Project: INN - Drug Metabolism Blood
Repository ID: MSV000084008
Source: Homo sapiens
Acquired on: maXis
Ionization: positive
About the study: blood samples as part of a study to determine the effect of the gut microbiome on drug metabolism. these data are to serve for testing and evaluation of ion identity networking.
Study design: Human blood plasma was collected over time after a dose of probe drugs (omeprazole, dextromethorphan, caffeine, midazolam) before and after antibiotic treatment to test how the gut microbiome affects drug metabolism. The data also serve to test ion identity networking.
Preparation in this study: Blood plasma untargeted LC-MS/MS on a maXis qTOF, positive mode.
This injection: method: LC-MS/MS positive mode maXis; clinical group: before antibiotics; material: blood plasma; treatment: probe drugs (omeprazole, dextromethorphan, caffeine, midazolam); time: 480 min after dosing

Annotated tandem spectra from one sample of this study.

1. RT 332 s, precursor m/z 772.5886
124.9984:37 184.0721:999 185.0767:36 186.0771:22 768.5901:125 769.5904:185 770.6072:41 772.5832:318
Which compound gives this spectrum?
Ion formula C43H83NO8P+; adduct and structure open.
Peak formulas, by exact mass: 772.5832 C43H83NO8P+ (precursor); 184.0721 C5H15NO4P+

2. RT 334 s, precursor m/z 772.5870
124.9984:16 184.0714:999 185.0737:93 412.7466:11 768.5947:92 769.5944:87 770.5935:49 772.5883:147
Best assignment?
Ion formula C43H83NO8P+; adduct and structure open.
Peak formulas, by exact mass: 772.5883 C43H83NO8P+ (precursor); 184.0714 C5H15NO4P+

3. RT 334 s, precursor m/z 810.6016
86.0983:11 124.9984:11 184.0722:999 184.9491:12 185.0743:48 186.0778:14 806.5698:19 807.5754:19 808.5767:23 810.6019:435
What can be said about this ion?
phosphatidylcholine; PC 38:4; C46H84NO8P; [M+H]+.
Peak formulas, by exact mass: 810.6019 C46H85NO8P+ (precursor); 184.0722 C5H15NO4P+

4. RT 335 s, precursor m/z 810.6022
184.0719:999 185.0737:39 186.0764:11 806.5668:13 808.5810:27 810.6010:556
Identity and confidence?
Lipid: PC 38:4 (C46H84NO8P, [M+H]+). Sum composition; the individual chains are not resolved.
Peak formulas, by exact mass: 810.6010 C46H85NO8P+ (precursor); 184.0719 C5H15NO4P+

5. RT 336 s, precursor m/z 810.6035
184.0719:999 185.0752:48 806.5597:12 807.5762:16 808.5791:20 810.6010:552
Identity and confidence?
phosphatidylcholine; PC 38:4; C46H84NO8P; [M+H]+.
Peak formulas, by exact mass: 810.6010 C46H85NO8P+ (precursor); 184.0719 C5H15NO4P+

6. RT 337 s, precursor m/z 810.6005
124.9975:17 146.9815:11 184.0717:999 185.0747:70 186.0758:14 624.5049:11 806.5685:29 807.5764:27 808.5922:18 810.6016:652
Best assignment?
PC 38:4, C46H84NO8P, [M+H]+; phosphatidylcholine by its class-specific fragments.
Peak formulas, by exact mass: 810.6016 C46H85NO8P+ (precursor); 184.0717 C5H15NO4P+

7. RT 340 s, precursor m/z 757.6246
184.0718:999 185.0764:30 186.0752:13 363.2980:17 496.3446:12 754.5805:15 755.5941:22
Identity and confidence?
[M+H]+ of SM 38:2;O2, C43H85N2O6P (rule-based lipid annotation).
Peak formulas, by exact mass: 184.0718 C5H15NO4P+

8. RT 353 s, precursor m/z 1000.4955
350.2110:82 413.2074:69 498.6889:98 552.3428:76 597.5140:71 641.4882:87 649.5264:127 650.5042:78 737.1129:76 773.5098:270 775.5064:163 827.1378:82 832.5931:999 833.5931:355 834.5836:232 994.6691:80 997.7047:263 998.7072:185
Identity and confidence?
Unassigned.
